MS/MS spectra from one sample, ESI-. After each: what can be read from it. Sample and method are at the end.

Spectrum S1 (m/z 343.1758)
s (above 40% of base peak): 59.0139 [C2H3O2-]
m (10-40%): 87.0087 [C3H3O3-] / 113.0607 [C6H9O2-] / 57.0345 [C3H5O-] / 83.0321 / 118.9940
What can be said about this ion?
The ion is C17H27O7-. Elutes at 200 s. CE 30.

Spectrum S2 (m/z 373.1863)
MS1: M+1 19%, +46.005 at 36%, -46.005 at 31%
s (above 40% of base peak): 59.0139 [C2H3O2-] / 87.0086 [C3H3O3-]
m (10-40%): 143.0707 [C7H11O3-] / 57.0348 [C3H5O-] / 293.7996 / 113.0608 [C6H9O2-] / 51.9230
Annotation?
The ion is C18H29O8-. Elutes at 202 s. CE 30.

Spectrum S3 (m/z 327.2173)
s (above 40% of base peak): 59.0139 [C2H3O2-] / 327.2146 [C18H31O5- precursor]
m (10-40%): 125.0238 [C6H5O3-] / 87.0089 [C3H3O3-]
Which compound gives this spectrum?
The ion is C18H31O5-. Elutes at 202 s. CE 30.

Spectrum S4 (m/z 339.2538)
s (above 40% of base peak): 59.0140 [C2H3O2-] / 102.9943 / 75.0086 [C2H3O3-]
Identity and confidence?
The ion is C20H35O4-. Elutes at 204 s. CE 30.

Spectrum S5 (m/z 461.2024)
s (above 40% of base peak): 59.0138 [C2H3O2-]
m (10-40%): 113.0610 [C6H9O2-] / 87.0088 [C3H3O3-] / 97.0666 [C6H9O-] / 174.1581 / 73.0293 [C3H5O2-] / 57.0347 [C3H5O-] / 103.9933
What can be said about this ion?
The ion is C21H33O11-. Elutes at 208 s. CE 30.

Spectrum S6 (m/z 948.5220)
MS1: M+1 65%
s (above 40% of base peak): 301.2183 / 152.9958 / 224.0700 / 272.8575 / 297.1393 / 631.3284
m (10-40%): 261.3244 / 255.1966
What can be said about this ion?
Unassigned. Elutes at 209 s. CE 30.

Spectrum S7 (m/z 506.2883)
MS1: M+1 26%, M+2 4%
s (above 40% of base peak): 281.2486 [C18H33O2-]
w (below 10%): 140.0117 [C2H7NO4P-] / 282.2522 / 242.0438 [C6H13NO7P-]
Identity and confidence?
Likely formula C24H46NO8P ([M-H]-, ion C24H45NO8P-). Likely class: Glycerophospholipids. Elutes at 209 s. CE 30.
Possible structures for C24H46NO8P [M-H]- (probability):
- 0.15 CCCCCCCCC=CCCCCCCCC(=O)OCC(COP(=O)(O)OCCN)OC=O (in silico)
- 0.08 CCCCCCCCC=CCCCCCCCC(=O)OC(COC=O)COP(=O)(O)OCCN (in silico)
- 0.77 other

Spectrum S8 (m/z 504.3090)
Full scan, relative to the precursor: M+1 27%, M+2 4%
s (above 40% of base peak): 307.2643 [C20H35O2- (loss of C5H12NO5P)]
w (below 10%): 308.2674
Which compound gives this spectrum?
Lipid: LPE 20:2 (C25H48NO7P, [M-H]-). Elutes at 209 s. CE 30.

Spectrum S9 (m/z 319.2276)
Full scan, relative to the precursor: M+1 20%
s (above 40% of base peak): 275.2381 [C19H31O- (loss of CO2)] / 319.2286 [C20H31O3- precursor] / 59.0139 [C2H3O2-]
m (10-40%): 87.0090 [C3H3O3-] / 57.9892 / 82.9585
What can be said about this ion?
Likely formula C20H32O3 ([M-H]-, ion C20H31O3-). Elutes at 211 s. CE 30.

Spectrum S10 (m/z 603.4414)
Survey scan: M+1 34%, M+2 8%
s (above 40% of base peak): 301.2172 [C20H29O2-]
m (10-40%): 257.2279 [C19H29-]
w (below 10%): 302.2231 / 203.1811 [C15H23-]
What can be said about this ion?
The ion is C40H59O4-. Likely class: Fatty Acyls. Elutes at 214 s. CE 30.

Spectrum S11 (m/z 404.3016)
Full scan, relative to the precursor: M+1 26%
s (above 40% of base peak): 59.0138 [C2H3O2-] / 282.2439 [C17H32NO2- (loss of C4H10O4)]
m (10-40%): 312.2544 [C18H34NO3- (loss of C3H8O3)] / 86.0246 [C3H4NO2-]
w (below 10%): 268.2647 [C17H34NO- (loss of C4H8O5)]
Best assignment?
Ion formula probably C21H42NO6-. This ion alone may not settle the call. Elutes at 217 s. CE 30.

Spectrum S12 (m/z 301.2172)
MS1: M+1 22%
s (above 40% of base peak): 301.2172 [C20H29O2- precursor]
m (10-40%): 257.2273 [C19H29- (loss of CO2)]
w (below 10%): 59.0138 [C2H3O2-] / 203.1802 [C15H23- (loss of C5H6O2)] / 223.1709 [C14H23O2- (loss of C6H6)] / 229.1965 [C17H25- (loss of C3H4O2)] / 283.2065 [C20H27O- (loss of H2O)] / 121.1019 [C9H13- (loss of C11H16O2)] / 151.1491 [C11H19- (loss of C9H10O2)]
What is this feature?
[M-H]- of FA 20:5, C20H30O2. Elutes at 218 s. CE 30.

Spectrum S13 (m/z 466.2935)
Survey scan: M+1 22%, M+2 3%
s (above 40% of base peak): 269.2485 [C17H33O2- (loss of C5H12NO5P)]
m (10-40%): 466.2940 [C22H45NO7P- precursor] / 196.0380 [C5H11NO5P-]
Annotation?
lysophosphatidylethanolamine; LPE 17:0; C22H46NO7P; [M-H]-. Elutes at 218 s. CE 30.

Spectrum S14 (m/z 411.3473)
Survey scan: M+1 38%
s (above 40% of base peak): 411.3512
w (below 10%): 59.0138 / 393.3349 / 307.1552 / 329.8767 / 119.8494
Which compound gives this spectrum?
Not annotated. Elutes at 220 s. CE 30.

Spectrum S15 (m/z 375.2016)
s (above 40% of base peak): 59.0138 [C2H3O2-]
w (below 10%): 339.9911 / 57.0343 [C3H5O-] / 92.9724 / 73.0295 [C3H5O2-]
Which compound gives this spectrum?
The ion is C18H31O8-. Elutes at 220 s. CE 30.

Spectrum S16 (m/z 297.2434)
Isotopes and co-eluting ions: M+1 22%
s (above 40% of base peak): 297.2434 [C18H33O3- precursor]
w (below 10%): 59.0138 [C2H3O2-] / 253.2539 [C17H33O- (loss of CO2)] / 225.2221 [C15H29O- (loss of C3H4O2)] / 279.2328 [C18H31O2- (loss of H2O)] / 215.0922 / 71.0137 [C3H3O2-] / 87.0085 [C3H3O3-] / 121.0295 / 97.0656 [C6H9O-] / 83.0500 [C5H7O-] / 253.2184 / 253.1811 [C15H25O3- (loss of C3H8)]
What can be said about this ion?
The ion is C18H33O3-. Elutes at 221 s. CE 30.

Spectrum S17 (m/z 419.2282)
s (above 40% of base peak): 59.0139 [C2H3O2-] / 113.0608 [C6H9O2-] / 97.0657 [C6H9O-]
m (10-40%): 139.1119 [C9H15O-]
Identity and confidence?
The ion is C20H35O9-. Elutes at 223 s. CE 30.

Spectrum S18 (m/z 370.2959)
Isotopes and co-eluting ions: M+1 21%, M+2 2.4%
s (above 40% of base peak): 59.0138 [C2H3O2-]
w (below 10%): 353.2677 / 87.0089 [C3H3O3-] / 60.0172 / 60.8854
Best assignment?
The ion is C21H40NO4-. Elutes at 225 s. CE 30.

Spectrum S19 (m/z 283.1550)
s (above 40% of base peak): 83.0502 [C5H7O-] / 57.0347 [C3H5O-] / 239.1999 / 283.1566 [C15H23O5- precursor] / 59.0136 [C2H3O2-] / 99.0447 [C5H7O2- (loss of C10H16O3)] / 231.8510 / 224.1045 [C12H16O4-•]
Annotation?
The ion is C15H23O5-. Elutes at 225 s. CE 30.

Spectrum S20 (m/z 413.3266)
s (above 40% of base peak): 59.0138 [C2H3O2-]
w (below 10%): 395.3159 [C24H43O4- (loss of H2O)] / 379.3231 / 230.1569
Which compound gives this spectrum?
The ion is C24H45O5-. Elutes at 227 s. CE 30.

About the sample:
Species: Caenorhabditis elegans
Mass spectrometer: Thermo Orbitrap ID-X Tribrid
Material: whole worms (day 1 adults)
Medium: NGM plates with OP50, 51 mM NaCl
Method: negative mode lipidomics, C18
Time: day 1 adult
Genotype: wild type
Sample: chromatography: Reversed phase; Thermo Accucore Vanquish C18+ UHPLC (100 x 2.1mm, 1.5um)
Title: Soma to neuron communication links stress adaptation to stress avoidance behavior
